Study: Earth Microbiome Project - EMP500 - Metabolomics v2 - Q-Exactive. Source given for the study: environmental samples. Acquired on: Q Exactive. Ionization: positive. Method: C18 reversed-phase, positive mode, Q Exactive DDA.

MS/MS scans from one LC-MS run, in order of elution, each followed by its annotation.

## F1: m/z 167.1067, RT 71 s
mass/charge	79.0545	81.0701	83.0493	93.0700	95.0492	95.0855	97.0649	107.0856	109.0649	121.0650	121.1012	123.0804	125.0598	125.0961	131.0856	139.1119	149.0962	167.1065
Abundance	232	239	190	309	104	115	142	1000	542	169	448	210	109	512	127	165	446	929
The ion is C10H15O2+. Confidence 1.00.
Peaks:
79.0545 C6H7+ (C4H8O2 lost)
81.0701 C6H9+ (C4H6O2 lost)
83.0493 C5H7O+ (C5H8O lost)
93.0700 C7H9+ (C3H6O2 lost)
95.0492 C6H7O+ (C4H8O lost)
95.0855 C7H11+ (C3H4O2 lost)
97.0649 C6H9O+ (C4H6O lost)
107.0856 C8H11+ (C2H4O2 lost)
109.0649 C7H9O+ (C3H6O lost)
121.0650 C8H9O+ (C2H6O lost)
123.0804 C8H11O+ (C2H4O lost)
125.0598 C7H9O2+ (C3H6 lost)
125.0961 C8H13O+ (C2H2O lost)
139.1119 C9H15O+ (CO lost)
149.0962 C10H13O+ (H2O lost)
167.1065 precursor

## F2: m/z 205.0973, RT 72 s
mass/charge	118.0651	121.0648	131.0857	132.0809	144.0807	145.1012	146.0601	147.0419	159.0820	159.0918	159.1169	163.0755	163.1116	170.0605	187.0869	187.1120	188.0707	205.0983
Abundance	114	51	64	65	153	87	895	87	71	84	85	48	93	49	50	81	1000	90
[M+H]+ of C11H12N2O2. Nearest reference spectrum Tryptophan, NC(Cc1c[nH]c2ccccc12)C(=O)O; the fit is partial, so an isomer is as likely. The isomer O=C(O)CNCc1c[nH]c2ccccc12 fits about as well. Belongs to Indoles and derivatives.
Peaks:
118.0651 C8H8N+ (C3H5NO2 lost)
132.0809 C9H10N+ (C2H3NO2 lost)
144.0807 C10H10N+ (CH3NO2 lost)
146.0601 C9H8NO+ (C2H5NO lost)
159.0918 C10H11N2+ (CH2O2 lost)
170.0605 C11H8NO+ (H2O + NH3 lost)
188.0707 C11H10NO2+ (NH3 lost)
205.0983 precursor

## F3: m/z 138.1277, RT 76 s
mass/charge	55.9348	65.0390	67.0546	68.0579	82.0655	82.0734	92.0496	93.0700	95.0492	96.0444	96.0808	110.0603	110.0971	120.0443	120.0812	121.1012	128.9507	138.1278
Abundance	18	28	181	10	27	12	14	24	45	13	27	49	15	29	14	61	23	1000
The ion is C9H16N+. Confidence 0.99.
Peaks:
65.0390 C5H5+ (C4H11N lost)
67.0546 C5H7+ (C4H9N lost)
82.0655 C5H8N+ (C4H8 lost)
93.0700 C7H9+ (C2H7N lost)
96.0808 C6H10N+ (C3H6 lost)
110.0971 C7H12N+ (C2H4 lost)
138.1278 precursor

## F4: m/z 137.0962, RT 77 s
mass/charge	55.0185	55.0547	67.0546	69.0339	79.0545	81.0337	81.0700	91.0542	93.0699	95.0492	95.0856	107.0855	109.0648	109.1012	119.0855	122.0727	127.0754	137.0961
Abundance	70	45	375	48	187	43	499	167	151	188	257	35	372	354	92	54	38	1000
The ion is C9H13O+. Confidence 1.00.
Peaks:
55.0185 C3H3O+ (C6H10 lost)
55.0547 C4H7+ (C5H6O lost)
67.0546 C5H7+ (C4H6O lost)
69.0339 C4H5O+ (C5H8 lost)
79.0545 C6H7+ (C3H6O lost)
81.0337 C5H5O+ (C4H8 lost)
81.0700 C6H9+ (C3H4O lost)
91.0542 C7H7+ (C2H6O lost)
93.0699 C7H9+ (C2H4O lost)
95.0492 C6H7O+ (C3H6 lost)
95.0856 C7H11+ (C2H2O lost)
107.0855 C8H11+ (CH2O lost)
109.0648 C7H9O+ (C2H4 lost)
109.1012 C8H13+ (CO lost)
119.0855 C9H11+ (H2O lost)
122.0727 C8H10O+•
137.0961 precursor

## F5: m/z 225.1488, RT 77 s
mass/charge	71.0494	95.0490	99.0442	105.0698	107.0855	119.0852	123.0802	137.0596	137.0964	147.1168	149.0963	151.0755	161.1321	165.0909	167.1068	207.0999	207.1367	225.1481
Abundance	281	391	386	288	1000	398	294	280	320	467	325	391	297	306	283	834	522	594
Ion C13H21O3+, likely [M+H]+ of C13H20O3; structure open. Confidence 0.95.
Peaks:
71.0494 C4H7O+
95.0490 C6H7O+
99.0442 C5H7O2+
105.0698 C8H9+
107.0855 C8H11+
119.0852 C9H11+
123.0802 C8H11O+
137.0596 C8H9O2+ (C5H12O lost)
137.0964 C9H13O+ (C4H8O2 lost)
149.0963 C10H13O+ (C3H8O2 lost)
151.0755 C9H11O2+ (C4H10O lost)
165.0909 C10H13O2+ (C3H8O lost)
167.1068 C10H15O2+ (C3H6O lost)
225.1481 precursor

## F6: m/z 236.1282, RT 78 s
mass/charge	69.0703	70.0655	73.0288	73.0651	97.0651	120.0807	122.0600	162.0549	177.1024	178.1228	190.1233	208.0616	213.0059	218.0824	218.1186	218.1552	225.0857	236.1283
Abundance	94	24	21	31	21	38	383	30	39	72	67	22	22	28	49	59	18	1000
Ion C13H18NO3+, likely [M+H]+ of C13H17NO3; structure open. Confidence 0.94.
Peaks:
69.0703 C5H9+
70.0655 C4H8N+
73.0288 C3H5O2+
73.0651 C4H9O+
97.0651 C6H9O+
120.0807 C8H10N+
122.0600 C7H8NO+
162.0549 C9H8NO2+ (C4H10O lost)
178.1228 C11H16NO+ (C2H2O2 lost)
190.1233 C12H16NO+ (CH2O2 lost)
218.1186 C13H16NO2+ (H2O lost)
236.1283 precursor
Chance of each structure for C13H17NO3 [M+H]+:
CC(C)CC(N=Cc1ccccc1O)C(=O)O: 0.14
CCC(C)C(N=Cc1ccccc1O)C(=O)O: 0.06
not listed: 0.80

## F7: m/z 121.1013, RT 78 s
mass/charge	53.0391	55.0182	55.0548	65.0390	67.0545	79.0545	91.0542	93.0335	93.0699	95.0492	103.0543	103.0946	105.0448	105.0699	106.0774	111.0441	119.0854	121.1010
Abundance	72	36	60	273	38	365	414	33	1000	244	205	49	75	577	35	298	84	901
The ion is C9H13+. Confidence 1.00.
Peaks:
53.0391 C4H5+ (C5H8 lost)
55.0548 C4H7+ (C5H6 lost)
65.0390 C5H5+ (C4H8 lost)
79.0545 C6H7+ (C3H6 lost)
91.0542 C7H7+ (C2H6 lost)
93.0699 C7H9+ (C2H4 lost)
105.0699 C8H9+ (CH4 lost)
Chance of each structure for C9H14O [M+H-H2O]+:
2-methylocta-3,5,7-trien-2-ol, C=CC=CC=CC(C)(C)O: 0.10
nona-3,5,7-trien-2-ol, CC=CC=CC=CC(C)O: 0.09
2,6-dimethylhept-5-en-3-yn-2-ol, CC(C)=CC#CC(C)(C)O: 0.04
not listed: 0.77

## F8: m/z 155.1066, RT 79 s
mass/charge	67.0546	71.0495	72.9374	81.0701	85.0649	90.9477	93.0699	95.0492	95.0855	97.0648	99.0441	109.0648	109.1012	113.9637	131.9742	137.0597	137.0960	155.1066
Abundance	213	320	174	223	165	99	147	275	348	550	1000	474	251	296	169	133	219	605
Ion C9H15O2+, likely [M+H]+ of C9H14O2; structure open. Confidence 0.85.
Peaks:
67.0546 C5H7+ (C4H8O2 lost)
71.0495 C4H7O+ (C5H8O lost)
81.0701 C6H9+ (C3H6O2 lost)
85.0649 C5H9O+ (C4H6O lost)
93.0699 C7H9+ (C2H6O2 lost)
95.0492 C6H7O+ (C3H8O lost)
95.0855 C7H11+ (C2H4O2 lost)
97.0648 C6H9O+ (C3H6O lost)
99.0441 C5H7O2+ (C4H8 lost)
109.0648 C7H9O+ (C2H6O lost)
109.1012 C8H13+ (CH2O2 lost)
137.0960 C9H13O+ (H2O lost)
155.1066 precursor

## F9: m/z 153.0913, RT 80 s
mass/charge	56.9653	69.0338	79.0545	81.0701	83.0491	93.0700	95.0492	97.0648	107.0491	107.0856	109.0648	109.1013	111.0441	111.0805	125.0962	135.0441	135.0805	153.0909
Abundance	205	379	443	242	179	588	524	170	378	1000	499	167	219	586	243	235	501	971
The ion is C9H13O2+. Confidence 1.00.
Peaks:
69.0338 C4H5O+ (C5H8O lost)
79.0545 C6H7+ (C3H6O2 lost)
81.0701 C6H9+ (C3H4O2 lost)
83.0491 C5H7O+ (C4H6O lost)
93.0700 C7H9+ (C2H4O2 lost)
95.0492 C6H7O+ (C3H6O lost)
97.0648 C6H9O+ (C3H4O lost)
107.0491 C7H7O+ (C2H6O lost)
107.0856 C8H11+ (CH2O2 lost)
109.0648 C7H9O+ (C2H4O lost)
109.1013 C8H13+ (CO2 lost)
111.0441 C6H7O2+ (C3H6 lost)
111.0805 C7H11O+ (C2H2O lost)
125.0962 C8H13O+ (CO lost)
135.0805 C9H11O+ (H2O lost)
153.0909 precursor

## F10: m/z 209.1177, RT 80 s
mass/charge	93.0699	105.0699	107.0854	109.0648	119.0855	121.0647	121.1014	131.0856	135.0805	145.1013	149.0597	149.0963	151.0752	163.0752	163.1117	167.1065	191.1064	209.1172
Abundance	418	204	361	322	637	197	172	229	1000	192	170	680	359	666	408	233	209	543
The ion is C12H17O3+. Confidence 0.99.
Peaks:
93.0699 C7H9+
105.0699 C8H9+
107.0854 C8H11+
109.0648 C7H9O+
119.0855 C9H11+ (C3H6O3 lost)
121.0647 C8H9O+ (C4H8O2 lost)
135.0805 C9H11O+ (C3H6O2 lost)
149.0597 C9H9O2+ (C3H8O lost)
149.0963 C10H13O+ (C2H4O2 lost)
151.0752 C9H11O2+ (C3H6O lost)
163.0752 C10H11O2+ (C2H6O lost)
163.1117 C11H15O+ (CH2O2 lost)
167.1065 C10H15O2+ (C2H2O lost)
191.1064 C12H15O2+ (H2O lost)
209.1172 precursor

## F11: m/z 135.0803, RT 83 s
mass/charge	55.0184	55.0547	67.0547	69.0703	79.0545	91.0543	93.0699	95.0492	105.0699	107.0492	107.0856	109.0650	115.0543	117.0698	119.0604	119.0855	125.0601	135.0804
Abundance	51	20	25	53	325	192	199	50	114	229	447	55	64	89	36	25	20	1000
The ion is C9H11O+. Confidence 1.00.
Peaks:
55.0184 C3H3O+ (C6H8 lost)
55.0547 C4H7+ (C5H4O lost)
67.0547 C5H7+ (C4H4O lost)
69.0703 C5H9+ (C4H2O lost)
79.0545 C6H7+ (C3H4O lost)
91.0543 C7H7+ (C2H4O lost)
93.0699 C7H9+ (C2H2O lost)
95.0492 C6H7O+ (C3H4 lost)
105.0699 C8H9+ (CH2O lost)
107.0492 C7H7O+ (C2H4 lost)
107.0856 C8H11+ (CO lost)
109.0650 C7H9O+ (C2H2 lost)
117.0698 C9H9+ (H2O lost)
135.0804 precursor

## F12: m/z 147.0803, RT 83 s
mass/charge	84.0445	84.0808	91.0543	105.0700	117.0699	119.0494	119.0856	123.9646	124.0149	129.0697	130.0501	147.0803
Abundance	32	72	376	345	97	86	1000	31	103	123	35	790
The ion is C10H11O+. Confidence 1.00.
Peaks:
91.0543 C7H7+ (C3H4O lost)
105.0700 C8H9+ (C2H2O lost)
117.0699 C9H9+ (CH2O lost)
119.0494 C8H7O+ (C2H4 lost)
119.0856 C9H11+ (CO lost)
129.0697 C10H9+ (H2O lost)
147.0803 precursor

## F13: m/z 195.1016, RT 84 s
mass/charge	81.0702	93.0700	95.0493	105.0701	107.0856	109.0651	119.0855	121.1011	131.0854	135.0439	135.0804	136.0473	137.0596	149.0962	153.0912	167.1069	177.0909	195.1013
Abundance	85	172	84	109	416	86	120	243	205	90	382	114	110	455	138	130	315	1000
The ion is C11H15O3+. Confidence 1.00.
Peaks:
81.0702 C6H9+
93.0700 C7H9+
95.0493 C6H7O+
105.0701 C8H9+ (C3H6O3 lost)
107.0856 C8H11+ (C3H4O3 lost)
109.0651 C7H9O+ (C4H6O2 lost)
119.0855 C9H11+ (C2H4O3 lost)
135.0439 C8H7O2+ (C3H8O lost)
135.0804 C9H11O+ (C2H4O2 lost)
137.0596 C8H9O2+ (C3H6O lost)
149.0962 C10H13O+ (CH2O2 lost)
153.0912 C9H13O2+ (C2H2O lost)
167.1069 C10H15O2+ (CO lost)
177.0909 C11H13O2+ (H2O lost)
195.1013 precursor

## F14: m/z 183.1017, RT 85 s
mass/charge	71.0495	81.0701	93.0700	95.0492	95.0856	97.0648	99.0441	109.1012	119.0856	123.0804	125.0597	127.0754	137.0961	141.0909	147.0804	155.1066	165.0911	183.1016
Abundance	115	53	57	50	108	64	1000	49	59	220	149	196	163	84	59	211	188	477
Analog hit: 4-Hydroxy-6-methyl-2-pyrone | Cc1cc(O)cc(=O)o1 | [M+H]+ | delta +56.0626 | +C4H8. Likely C10H14O3, observed as [M+H]+. The formula is firmer than the structure.
Peaks:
71.0495 C4H7O+
99.0441 C5H7O2+ (C5H8O lost)
109.1012 C8H13+ (C2H2O3 lost)
123.0804 C8H11O+ (C2H4O2 lost)
125.0597 C7H9O2+ (C3H6O lost)
137.0961 C9H13O+ (CH2O2 lost)
141.0909 C8H13O2+ (C2H2O lost)
155.1066 C9H15O2+ (CO lost)
165.0911 C10H13O2+ (H2O lost)
183.1016 precursor

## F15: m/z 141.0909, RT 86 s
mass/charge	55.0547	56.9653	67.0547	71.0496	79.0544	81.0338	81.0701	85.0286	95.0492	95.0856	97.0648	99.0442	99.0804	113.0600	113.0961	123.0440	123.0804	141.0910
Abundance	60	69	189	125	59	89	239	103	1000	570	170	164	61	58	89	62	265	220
The ion is C8H13O2+. Confidence 1.00.
Peaks:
55.0547 C4H7+ (C4H6O2 lost)
67.0547 C5H7+ (C3H6O2 lost)
71.0496 C4H7O+ (C4H6O lost)
79.0544 C6H7+ (C2H6O2 lost)
81.0338 C5H5O+ (C3H8O lost)
81.0701 C6H9+ (C2H4O2 lost)
85.0286 C4H5O2+ (C4H8 lost)
95.0492 C6H7O+ (C2H6O lost)
95.0856 C7H11+ (CH2O2 lost)
97.0648 C6H9O+ (C2H4O lost)
99.0442 C5H7O2+ (C3H6 lost)
99.0804 C6H11O+ (C2H2O lost)
113.0600 C6H9O2+ (C2H4 lost)
113.0961 C7H13O+ (CO lost)
123.0804 C8H11O+ (H2O lost)
141.0910 precursor
Chance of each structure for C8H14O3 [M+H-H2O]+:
4-keto-n-caprylic acid, CCCCC(=O)CCC(=O)O: 0.10
not listed: 0.90

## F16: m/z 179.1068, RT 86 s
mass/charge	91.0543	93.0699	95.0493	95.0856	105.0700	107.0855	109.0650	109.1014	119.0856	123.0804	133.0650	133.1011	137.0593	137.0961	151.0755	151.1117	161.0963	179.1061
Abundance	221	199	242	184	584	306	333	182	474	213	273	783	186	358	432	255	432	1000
Ion C11H15O2+, likely [M+H]+ of C11H14O2; structure open. Confidence 0.76.
Peaks:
91.0543 C7H7+ (C4H8O2 lost)
93.0699 C7H9+ (C4H6O2 lost)
95.0493 C6H7O+ (C5H8O lost)
95.0856 C7H11+ (C4H4O2 lost)
105.0700 C8H9+ (C3H6O2 lost)
107.0855 C8H11+ (C3H4O2 lost)
109.0650 C7H9O+ (C4H6O lost)
109.1014 C8H13+ (C3H2O2 lost)
119.0856 C9H11+ (C2H4O2 lost)
123.0804 C8H11O+ (C3H4O lost)
133.0650 C9H9O+ (C2H6O lost)
137.0593 C8H9O2+ (C3H6 lost)
137.0961 C9H13O+ (C2H2O lost)
151.0755 C9H11O2+ (C2H4 lost)
151.1117 C10H15O+ (CO lost)
161.0963 C11H13O+ (H2O lost)
179.1061 precursor
Chance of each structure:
Loliolide, CC1(C)CC(O)CC2(C)OC(=O)C=C12 as [M+H-H2O]+: 0.19
4a,7-dimethyl-6,8a-dihydro-5H-chromen-2-one, CC1=CC2OC(=O)C=CC2(C)CC1 as [M+H]+: 0.04
not listed: 0.77

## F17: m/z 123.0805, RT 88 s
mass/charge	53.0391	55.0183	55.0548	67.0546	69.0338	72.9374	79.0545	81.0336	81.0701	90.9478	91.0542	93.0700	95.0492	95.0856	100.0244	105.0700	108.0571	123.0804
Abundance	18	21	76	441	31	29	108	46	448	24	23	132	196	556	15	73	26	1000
The ion is C8H11O+. Confidence 1.00.
Peaks:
55.0548 C4H7+ (C4H4O lost)
67.0546 C5H7+ (C3H4O lost)
69.0338 C4H5O+ (C4H6 lost)
79.0545 C6H7+ (C2H4O lost)
81.0336 C5H5O+ (C3H6 lost)
81.0701 C6H9+ (C2H2O lost)
91.0542 C7H7+ (CH4O lost)
93.0700 C7H9+ (CH2O lost)
95.0492 C6H7O+ (C2H4 lost)
95.0856 C7H11+ (CO lost)
105.0700 C8H9+ (H2O lost)
123.0804 precursor

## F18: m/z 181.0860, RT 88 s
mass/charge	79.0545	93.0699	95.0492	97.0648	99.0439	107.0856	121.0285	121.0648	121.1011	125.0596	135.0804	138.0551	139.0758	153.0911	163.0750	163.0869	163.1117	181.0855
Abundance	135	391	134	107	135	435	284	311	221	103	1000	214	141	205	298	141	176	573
The ion is C10H13O3+. Confidence 1.00.
Peaks:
79.0545 C6H7+
93.0699 C7H9+ (C3H4O3 lost)
95.0492 C6H7O+ (C4H6O2 lost)
97.0648 C6H9O+ (C4H4O2 lost)
99.0439 C5H7O2+ (C5H6O lost)
107.0856 C8H11+ (C2H2O3 lost)
121.0285 C7H5O2+ (C3H8O lost)
121.0648 C8H9O+ (C2H4O2 lost)
125.0596 C7H9O2+ (C3H4O lost)
135.0804 C9H11O+ (CH2O2 lost)
139.0758 C8H11O2+ (C2H2O lost)
153.0911 C9H13O2+ (CO lost)
163.0750 C10H11O2+ (H2O lost)
181.0855 precursor

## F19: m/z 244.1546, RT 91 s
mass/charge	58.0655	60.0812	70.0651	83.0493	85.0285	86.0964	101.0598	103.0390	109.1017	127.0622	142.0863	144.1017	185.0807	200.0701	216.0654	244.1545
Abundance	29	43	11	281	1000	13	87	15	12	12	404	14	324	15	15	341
C12H22NO4, seen as [M]+: CAR 5:1. Compound class: acylcarnitine.
Peaks:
60.0812 C3H10N+
83.0493 C5H7O+
85.0285 C4H5O2+
101.0598 C5H9O2+
144.1017 C7H14NO2+
185.0807 C9H13O4+ (C3H9N lost)
244.1545 precursor

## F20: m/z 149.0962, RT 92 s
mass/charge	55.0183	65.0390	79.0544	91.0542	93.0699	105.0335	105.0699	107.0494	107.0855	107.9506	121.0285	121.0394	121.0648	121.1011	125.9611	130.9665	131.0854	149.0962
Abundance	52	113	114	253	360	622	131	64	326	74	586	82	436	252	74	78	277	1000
The ion is C10H13O+. Confidence 1.00.
Peaks:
55.0183 C3H3O+ (C7H10 lost)
65.0390 C5H5+ (C5H8O lost)
79.0544 C6H7+ (C4H6O lost)
91.0542 C7H7+ (C3H6O lost)
93.0699 C7H9+ (C3H4O lost)
105.0335 C7H5O+ (C3H8 lost)
105.0699 C8H9+ (C2H4O lost)
107.0494 C7H7O+ (C3H6 lost)
107.0855 C8H11+ (C2H2O lost)
121.0648 C8H9O+ (C2H4 lost)
149.0962 precursor

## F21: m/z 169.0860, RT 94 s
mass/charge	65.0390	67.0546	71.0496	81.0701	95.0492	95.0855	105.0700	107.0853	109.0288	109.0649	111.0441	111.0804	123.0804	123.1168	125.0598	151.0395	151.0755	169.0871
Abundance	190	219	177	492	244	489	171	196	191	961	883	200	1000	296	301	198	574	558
The ion is C9H13O3+. Confidence 1.00.
Peaks:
65.0390 C5H5+
67.0546 C5H7+
71.0496 C4H7O+ (C5H6O2 lost)
81.0701 C6H9+ (C3H4O3 lost)
95.0492 C6H7O+ (C3H6O2 lost)
95.0855 C7H11+ (C2H2O3 lost)
105.0700 C8H9+ (CH2O2 + H2O lost)
107.0853 C8H11+ (CH2O3 lost)
109.0288 C6H5O2+ (C3H8O lost)
109.0649 C7H9O+ (C2H4O2 lost)
111.0441 C6H7O2+ (C3H6O lost)
111.0804 C7H11O+ (C2H2O2 lost)
123.0804 C8H11O+ (CH2O2 lost)
125.0598 C7H9O2+ (C2H4O lost)
151.0755 C9H11O2+ (H2O lost)
169.0871 precursor
Chance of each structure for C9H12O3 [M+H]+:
3-methyl-2-(3-oxobutyl)-2H-furan-5-one, CC(=O)CCC1OC(=O)C=C1C: 0.18
Epoxyoxophorone, CC1(C)CC(=O)C2OC2(C)C1=O: 0.04
2-(3-oxobutyl)cyclopentane-1,3-dione, CC(=O)CCC1C(=O)CCC1=O: 0.03
CC(=O)CCC1=C(C)COC1=O (in silico): 0.03
not listed: 0.72

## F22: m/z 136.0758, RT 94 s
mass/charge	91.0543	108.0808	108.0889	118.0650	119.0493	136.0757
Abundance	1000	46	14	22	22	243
The ion is C8H10NO+. Confidence 1.00.
Peaks:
91.0543 C7H7+ (CH3NO lost)
108.0808 C7H10N+ (CO lost)
136.0757 precursor

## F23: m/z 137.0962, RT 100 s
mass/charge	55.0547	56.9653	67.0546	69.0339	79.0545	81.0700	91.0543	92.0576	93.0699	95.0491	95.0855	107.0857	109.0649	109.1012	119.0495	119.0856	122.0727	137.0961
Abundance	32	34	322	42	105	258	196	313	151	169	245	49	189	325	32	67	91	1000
The ion is C9H13O+. Confidence 1.00.
Peaks:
55.0547 C4H7+ (C5H6O lost)
67.0546 C5H7+ (C4H6O lost)
69.0339 C4H5O+ (C5H8 lost)
79.0545 C6H7+ (C3H6O lost)
81.0700 C6H9+ (C3H4O lost)
91.0543 C7H7+ (C2H6O lost)
93.0699 C7H9+ (C2H4O lost)
95.0491 C6H7O+ (C3H6 lost)
95.0855 C7H11+ (C2H2O lost)
107.0857 C8H11+ (CH2O lost)
109.0649 C7H9O+ (C2H4 lost)
109.1012 C8H13+ (CO lost)
119.0856 C9H11+ (H2O lost)
122.0727 C8H10O+•
137.0961 precursor

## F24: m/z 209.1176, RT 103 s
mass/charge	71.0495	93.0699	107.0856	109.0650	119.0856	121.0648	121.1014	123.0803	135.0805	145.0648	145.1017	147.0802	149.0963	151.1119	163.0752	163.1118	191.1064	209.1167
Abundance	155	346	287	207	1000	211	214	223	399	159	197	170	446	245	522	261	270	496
The ion is C12H17O3+. Confidence 0.99.
Peaks:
71.0495 C4H7O+
93.0699 C7H9+
107.0856 C8H11+
109.0650 C7H9O+
119.0856 C9H11+ (C3H6O3 lost)
121.0648 C8H9O+ (C4H8O2 lost)
123.0803 C8H11O+ (C4H6O2 lost)
135.0805 C9H11O+ (C3H6O2 lost)
145.0648 C10H9O+ (C2H8O2 lost)
147.0802 C10H11O+ (C2H6O2 lost)
149.0963 C10H13O+ (C2H4O2 lost)
151.1119 C10H15O+ (C2H2O2 lost)
163.0752 C10H11O2+ (C2H6O lost)
163.1118 C11H15O+ (CH2O2 lost)
191.1064 C12H15O2+ (H2O lost)
209.1167 precursor

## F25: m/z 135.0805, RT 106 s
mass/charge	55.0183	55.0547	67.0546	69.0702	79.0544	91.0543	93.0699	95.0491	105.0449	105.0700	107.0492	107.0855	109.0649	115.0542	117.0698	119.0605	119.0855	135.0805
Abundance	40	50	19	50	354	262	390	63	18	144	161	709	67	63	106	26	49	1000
The ion is C9H11O+. Confidence 1.00. Possibly an in-source product of F24.
Peaks:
55.0183 C3H3O+ (C6H8 lost)
55.0547 C4H7+ (C5H4O lost)
69.0702 C5H9+ (C4H2O lost)
79.0544 C6H7+ (C3H4O lost)
91.0543 C7H7+ (C2H4O lost)
93.0699 C7H9+ (C2H2O lost)
95.0491 C6H7O+ (C3H4 lost)
105.0700 C8H9+ (CH2O lost)
107.0492 C7H7O+ (C2H4 lost)
107.0855 C8H11+ (CO lost)
109.0649 C7H9O+ (C2H2 lost)
117.0698 C9H9+ (H2O lost)
135.0805 precursor

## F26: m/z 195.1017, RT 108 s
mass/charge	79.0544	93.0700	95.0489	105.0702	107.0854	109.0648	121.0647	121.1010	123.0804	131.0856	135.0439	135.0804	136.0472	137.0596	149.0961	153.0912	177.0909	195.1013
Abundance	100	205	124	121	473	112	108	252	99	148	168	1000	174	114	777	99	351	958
The ion is C11H15O3+. Confidence 1.00.
Peaks:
79.0544 C6H7+
93.0700 C7H9+
95.0489 C6H7O+
105.0702 C8H9+ (C3H6O3 lost)
107.0854 C8H11+ (C3H4O3 lost)
109.0648 C7H9O+ (C4H6O2 lost)
121.0647 C8H9O+ (C3H6O2 lost)
123.0804 C8H11O+ (C3H4O2 lost)
135.0439 C8H7O2+ (C3H8O lost)
135.0804 C9H11O+ (C2H4O2 lost)
137.0596 C8H9O2+ (C3H6O lost)
149.0961 C10H13O+ (CH2O2 lost)
153.0912 C9H13O2+ (C2H2O lost)
177.0909 C11H13O2+ (H2O lost)
195.1013 precursor

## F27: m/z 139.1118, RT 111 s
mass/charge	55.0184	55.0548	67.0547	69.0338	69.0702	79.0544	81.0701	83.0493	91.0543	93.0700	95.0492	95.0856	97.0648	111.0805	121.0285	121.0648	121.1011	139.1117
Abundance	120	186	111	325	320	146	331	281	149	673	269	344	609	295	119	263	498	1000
The ion is C9H15O+. Confidence 1.00.
Peaks:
55.0184 C3H3O+ (C6H12 lost)
55.0548 C4H7+ (C5H8O lost)
67.0547 C5H7+ (C4H8O lost)
69.0338 C4H5O+ (C5H10 lost)
69.0702 C5H9+ (C4H6O lost)
79.0544 C6H7+ (C3H8O lost)
81.0701 C6H9+ (C3H6O lost)
83.0493 C5H7O+ (C4H8 lost)
91.0543 C7H7+ (C2H8O lost)
93.0700 C7H9+ (C2H6O lost)
95.0492 C6H7O+ (C3H8 lost)
95.0856 C7H11+ (C2H4O lost)
97.0648 C6H9O+ (C3H6 lost)
111.0805 C7H11O+ (C2H4 lost)
139.1117 precursor

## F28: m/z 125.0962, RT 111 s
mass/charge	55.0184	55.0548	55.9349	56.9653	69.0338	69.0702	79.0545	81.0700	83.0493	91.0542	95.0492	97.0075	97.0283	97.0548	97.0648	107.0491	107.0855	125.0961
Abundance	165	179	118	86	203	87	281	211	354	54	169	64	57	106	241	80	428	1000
The ion is C8H13O+. Confidence 1.00.
Peaks:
55.0184 C3H3O+ (C5H10 lost)
55.0548 C4H7+ (C4H6O lost)
69.0338 C4H5O+ (C4H8 lost)
69.0702 C5H9+ (C3H4O lost)
79.0545 C6H7+ (C2H6O lost)
81.0700 C6H9+ (C2H4O lost)
83.0493 C5H7O+ (C3H6 lost)
91.0542 C7H7+ (CH6O lost)
95.0492 C6H7O+ (C2H6 lost)
97.0648 C6H9O+ (C2H4 lost)
107.0855 C8H11+ (H2O lost)
125.0961 precursor

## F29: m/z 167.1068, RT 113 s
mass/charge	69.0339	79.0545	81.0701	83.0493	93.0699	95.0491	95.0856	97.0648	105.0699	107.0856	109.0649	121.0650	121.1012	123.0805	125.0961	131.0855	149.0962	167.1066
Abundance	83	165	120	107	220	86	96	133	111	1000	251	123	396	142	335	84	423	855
The ion is C10H15O2+. Confidence 1.00.
Peaks:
69.0339 C4H5O+ (C6H10O lost)
79.0545 C6H7+ (C4H8O2 lost)
81.0701 C6H9+ (C4H6O2 lost)
83.0493 C5H7O+ (C5H8O lost)
93.0699 C7H9+ (C3H6O2 lost)
95.0491 C6H7O+ (C4H8O lost)
95.0856 C7H11+ (C3H4O2 lost)
97.0648 C6H9O+ (C4H6O lost)
105.0699 C8H9+ (C2H6O2 lost)
107.0856 C8H11+ (C2H4O2 lost)
109.0649 C7H9O+ (C3H6O lost)
121.0650 C8H9O+ (C2H6O lost)
123.0805 C8H11O+ (C2H4O lost)
125.0961 C8H13O+ (C2H2O lost)
149.0962 C10H13O+ (H2O lost)
167.1066 precursor
